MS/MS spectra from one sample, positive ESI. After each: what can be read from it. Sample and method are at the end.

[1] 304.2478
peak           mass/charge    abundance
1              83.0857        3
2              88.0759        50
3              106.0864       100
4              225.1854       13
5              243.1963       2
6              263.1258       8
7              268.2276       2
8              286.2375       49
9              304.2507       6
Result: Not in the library, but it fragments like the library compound (O=C(CCCCCCCCCO)N(CCO)CCO) offset by +28.0313 = +C2H4. 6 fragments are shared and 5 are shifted. Formula C16H33NO4, [M+H]+. The scaffold is a hypothesis. Elutes at 385 s.
Annotated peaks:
  304.2507: C16H34NO4+ precursor
  286.2375: C16H32NO3+
  268.2276: C16H30NO2+
  243.1963: C14H27O3+
  106.0864: C4H12NO2+
  88.0759: C4H10NO+
  83.0857: C6H11+

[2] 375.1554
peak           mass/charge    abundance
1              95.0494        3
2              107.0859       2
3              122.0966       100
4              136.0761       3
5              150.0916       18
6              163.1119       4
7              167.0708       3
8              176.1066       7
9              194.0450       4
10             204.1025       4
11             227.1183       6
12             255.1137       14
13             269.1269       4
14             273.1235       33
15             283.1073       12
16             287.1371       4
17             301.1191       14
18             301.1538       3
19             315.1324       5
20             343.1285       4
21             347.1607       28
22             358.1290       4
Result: Ion formula probably C19H23N2O6+. Estimated probability 0.65. Elutes at 385 s.
Annotated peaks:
  358.1290: C19H20NO6+
  347.1607: C18H23N2O5+
  343.1285: C18H19N2O5+
  301.1191: C16H17N2O4+
  283.1073: C16H15N2O3+
  273.1235: C15H17N2O3+
  255.1137: C15H15N2O2+
  227.1183: C14H15N2O+
  204.1025: C12H14NO2+
  176.1066: C11H14NO+
  150.0916: C9H12NO+
  122.0966: C8H12N+

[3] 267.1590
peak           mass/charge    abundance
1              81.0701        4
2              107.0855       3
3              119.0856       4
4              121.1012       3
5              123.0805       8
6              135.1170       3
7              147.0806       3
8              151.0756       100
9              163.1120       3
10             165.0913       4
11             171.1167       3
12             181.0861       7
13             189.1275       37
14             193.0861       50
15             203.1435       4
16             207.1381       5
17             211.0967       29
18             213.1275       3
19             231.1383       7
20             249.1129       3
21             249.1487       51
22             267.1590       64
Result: Ion formula C15H23O4+; adduct and structure open. Estimated probability 1.00. Elutes at 386 s.
Annotated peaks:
  267.1590: C15H23O4+ precursor
  249.1487: C15H21O3+
  231.1383: C15H19O2+
  211.0967: C11H15O4+
  207.1381: C13H19O2+
  193.0861: C11H13O3+
  189.1275: C13H17O+
  181.0861: C10H13O3+
  165.0913: C10H13O2+
  151.0756: C9H11O2+
  123.0805: C8H11O+
  119.0856: C9H11+

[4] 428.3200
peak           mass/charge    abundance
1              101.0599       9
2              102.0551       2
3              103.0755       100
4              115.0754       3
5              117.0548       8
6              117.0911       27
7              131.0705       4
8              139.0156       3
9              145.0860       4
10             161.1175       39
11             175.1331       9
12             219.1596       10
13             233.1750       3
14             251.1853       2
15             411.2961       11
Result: Likely formula C20H42O8 ([M+NH4]+, ion C20H46NO8+). Class: Glycerolipids. Estimated probability 0.99. Elutes at 387 s.
Annotated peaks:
  411.2961: C20H43O8+
  219.1596: C11H23O4+
  175.1331: C9H19O3+
  161.1175: C8H17O3+
  117.0911: C6H13O2+
  117.0548: C5H9O3+
  103.0755: C5H11O2+
  101.0599: C5H9O2+

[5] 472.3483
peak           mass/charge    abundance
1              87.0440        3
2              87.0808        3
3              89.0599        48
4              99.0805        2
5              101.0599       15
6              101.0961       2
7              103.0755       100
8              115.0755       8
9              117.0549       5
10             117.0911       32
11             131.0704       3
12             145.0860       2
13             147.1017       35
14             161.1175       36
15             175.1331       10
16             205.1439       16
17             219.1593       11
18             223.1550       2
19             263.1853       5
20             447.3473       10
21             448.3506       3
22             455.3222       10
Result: Likely formula C22H46O9 ([M+NH4]+, ion C22H50NO9+). Class: Organooxygen compounds. Estimated probability 0.94. Elutes at 390 s.
Annotated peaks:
  455.3222: C22H47O9+
  219.1593: C11H23O4+
  205.1439: C10H21O4+
  175.1331: C9H19O3+
  161.1175: C8H17O3+
  147.1017: C7H15O3+
  117.0911: C6H13O2+
  117.0549: C5H9O3+
  115.0755: C6H11O2+
  103.0755: C5H11O2+
  101.0599: C5H9O2+
  89.0599: C4H9O2+

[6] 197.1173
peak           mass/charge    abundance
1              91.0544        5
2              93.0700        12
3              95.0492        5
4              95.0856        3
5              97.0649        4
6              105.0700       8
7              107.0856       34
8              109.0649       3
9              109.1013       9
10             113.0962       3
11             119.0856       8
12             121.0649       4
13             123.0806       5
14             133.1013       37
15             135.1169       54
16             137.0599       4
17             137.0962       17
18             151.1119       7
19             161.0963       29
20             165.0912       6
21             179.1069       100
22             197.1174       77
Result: [M+H]+ of Loliolide (C11H16O3); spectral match. CC1(C)CC(O)CC2(C)OC(=O)C=C12 No standard was run, so an isomer is possible. Class: Benzofurans. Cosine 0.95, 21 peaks. Elutes at 391 s.
Annotated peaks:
  197.1174: C11H17O3+ precursor
  179.1069: C11H15O2+
  161.0963: C11H13O+
  151.1119: C10H15O+
  137.0962: C9H13O+
  137.0599: C8H9O2+
  135.1169: C10H15+
  133.1013: C10H13+
  123.0806: C8H11O+
  121.0649: C8H9O+
  119.0856: C9H11+
  109.1013: C8H13+
  109.0649: C7H9O+
  107.0856: C8H11+
  105.0700: C8H9+
  95.0856: C7H11+
  95.0492: C6H7O+
  93.0700: C7H9+
  91.0544: C7H7+

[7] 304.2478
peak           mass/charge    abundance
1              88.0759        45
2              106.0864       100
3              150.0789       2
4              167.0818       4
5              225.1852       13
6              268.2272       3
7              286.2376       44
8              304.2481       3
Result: Level 3: related to the [M+H]+ ion of a known compound, O=C(CCCCCCCCCO)N(CCO)CCO, with +C2H4 (+28.0313 Da). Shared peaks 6, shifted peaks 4. That gives C16H33NO4 ([M+H]+). Treat the relationship as a lead only. Elutes at 393 s.
Annotated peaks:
  304.2481: C16H34NO4+ precursor
  286.2376: C16H32NO3+
  268.2272: C16H30NO2+
  106.0864: C4H12NO2+
  88.0759: C4H10NO+

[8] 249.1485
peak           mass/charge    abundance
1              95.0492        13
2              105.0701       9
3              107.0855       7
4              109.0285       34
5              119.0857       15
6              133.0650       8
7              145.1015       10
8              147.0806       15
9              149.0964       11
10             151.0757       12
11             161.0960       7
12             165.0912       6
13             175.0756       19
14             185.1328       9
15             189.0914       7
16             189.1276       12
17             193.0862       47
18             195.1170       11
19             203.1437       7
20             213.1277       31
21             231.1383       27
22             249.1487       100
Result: Ion formula C15H21O3+; adduct and structure open. Estimated probability 1.00. Elutes at 393 s.
Annotated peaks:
  249.1487: C15H21O3+ precursor
  231.1383: C15H19O2+
  213.1277: C15H17O+
  203.1437: C14H19O+
  195.1170: C15H15+
  193.0862: C11H13O3+
  189.1276: C13H17O+
  189.0914: C12H13O2+
  185.1328: C14H17+
  175.0756: C11H11O2+
  165.0912: C10H13O2+
  161.0960: C11H13O+
  151.0757: C9H11O2+
  149.0964: C10H13O+
  147.0806: C10H11O+
  145.1015: C11H13+
  133.0650: C9H9O+
  119.0857: C9H11+
  109.0285: C6H5O2+
  107.0855: C8H11+
  105.0701: C8H9+
  95.0492: C6H7O+

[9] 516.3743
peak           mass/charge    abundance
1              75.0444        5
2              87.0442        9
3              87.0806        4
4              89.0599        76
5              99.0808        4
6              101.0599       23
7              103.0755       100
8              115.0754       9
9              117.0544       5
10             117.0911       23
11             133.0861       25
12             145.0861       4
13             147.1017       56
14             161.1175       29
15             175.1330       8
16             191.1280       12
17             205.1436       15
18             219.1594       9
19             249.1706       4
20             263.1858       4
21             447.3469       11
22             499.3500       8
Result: Likely formula C24H50O10 ([M+NH4]+, ion C24H54NO10+). Class: Organooxygen compounds. Estimated probability 0.99. Elutes at 396 s.
Annotated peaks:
  499.3500: C24H51O10+
  263.1858: C13H27O5+
  219.1594: C11H23O4+
  205.1436: C10H21O4+
  191.1280: C9H19O4+
  175.1330: C9H19O3+
  161.1175: C8H17O3+
  147.1017: C7H15O3+
  133.0861: C6H13O3+
  117.0911: C6H13O2+
  117.0544: C5H9O3+
  115.0754: C6H11O2+
  103.0755: C5H11O2+
  101.0599: C5H9O2+
  99.0808: C6H11O+
  89.0599: C4H9O2+
  87.0442: C4H7O2+
  75.0444: C3H7O2+

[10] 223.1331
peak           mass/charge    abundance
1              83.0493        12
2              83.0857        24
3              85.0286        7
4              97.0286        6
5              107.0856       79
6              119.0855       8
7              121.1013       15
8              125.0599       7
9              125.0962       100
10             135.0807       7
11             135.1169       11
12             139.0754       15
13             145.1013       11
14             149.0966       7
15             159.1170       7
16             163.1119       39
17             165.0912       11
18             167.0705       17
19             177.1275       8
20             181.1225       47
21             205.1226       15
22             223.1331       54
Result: Ion formula C13H19O3+; adduct and structure open. Estimated probability 1.00. Elutes at 396 s.
Annotated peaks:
  223.1331: C13H19O3+ precursor
  205.1226: C13H17O2+
  181.1225: C11H17O2+
  177.1275: C12H17O+
  167.0705: C9H11O3+
  165.0912: C10H13O2+
  163.1119: C11H15O+
  159.1170: C12H15+
  149.0966: C10H13O+
  145.1013: C11H13+
  139.0754: C8H11O2+
  135.1169: C10H15+
  135.0807: C9H11O+
  125.0962: C8H13O+
  125.0599: C7H9O2+
  121.1013: C9H13+
  119.0855: C9H11+
  107.0856: C8H11+
  97.0286: C5H5O2+
  85.0286: C4H5O2+
  83.0857: C6H11+
  83.0493: C5H7O+

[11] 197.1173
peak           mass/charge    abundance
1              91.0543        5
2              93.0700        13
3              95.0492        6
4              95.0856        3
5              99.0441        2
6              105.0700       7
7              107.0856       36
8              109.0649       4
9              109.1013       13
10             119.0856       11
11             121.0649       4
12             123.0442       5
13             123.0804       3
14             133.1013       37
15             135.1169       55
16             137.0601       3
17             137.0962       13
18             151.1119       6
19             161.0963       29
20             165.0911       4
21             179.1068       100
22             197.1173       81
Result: [M+H]+ of Loliolide (C11H16O3); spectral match. CC1(C)CC(O)CC2(C)OC(=O)C=C12. Belongs to Organoheterocyclic compounds > Benzofurans. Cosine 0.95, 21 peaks. Elutes at 397 s.
Annotated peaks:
  197.1173: C11H17O3+ precursor
  179.1068: C11H15O2+
  161.0963: C11H13O+
  151.1119: C10H15O+
  137.0962: C9H13O+
  137.0601: C8H9O2+
  135.1169: C10H15+
  133.1013: C10H13+
  123.0804: C8H11O+
  123.0442: C7H7O2+
  121.0649: C8H9O+
  119.0856: C9H11+
  109.1013: C8H13+
  109.0649: C7H9O+
  107.0856: C8H11+
  105.0700: C8H9+
  99.0441: C5H7O2+
  95.0856: C7H11+
  95.0492: C6H7O+
  93.0700: C7H9+
  91.0543: C7H7+

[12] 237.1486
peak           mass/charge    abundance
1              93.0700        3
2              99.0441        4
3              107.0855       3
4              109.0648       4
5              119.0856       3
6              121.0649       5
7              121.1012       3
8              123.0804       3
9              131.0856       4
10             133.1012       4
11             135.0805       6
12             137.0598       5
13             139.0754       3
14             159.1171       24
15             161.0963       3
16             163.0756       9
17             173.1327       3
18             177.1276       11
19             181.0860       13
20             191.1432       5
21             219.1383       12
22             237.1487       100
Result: Likely formula C14H20O3 ([M+H]+, ion C14H21O3+). Estimated probability 0.90. Elutes at 400 s.
Annotated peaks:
  237.1487: C14H21O3+ precursor
  219.1383: C14H19O2+
  191.1432: C13H19O+
  181.0860: C10H13O3+
  177.1276: C12H17O+
  173.1327: C13H17+
  163.0756: C10H11O2+
  161.0963: C11H13O+
  159.1171: C12H15+
  139.0754: C8H11O2+
  137.0598: C8H9O2+
  135.0805: C9H11O+
  133.1012: C10H13+
  131.0856: C10H11+
  123.0804: C8H11O+
  121.1012: C9H13+
  121.0649: C8H9O+
  119.0856: C9H11+
  109.0648: C7H9O+
  107.0855: C8H11+
  99.0441: C5H7O2+
  93.0700: C7H9+

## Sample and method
Organism: Pseudo-nitzschia hasleana
Instrument: Q-Exactive
Material: culture dissolved organic matter
Extract: unfiltered
Dataset: Pseudonitzschia Metabolomes
Accession: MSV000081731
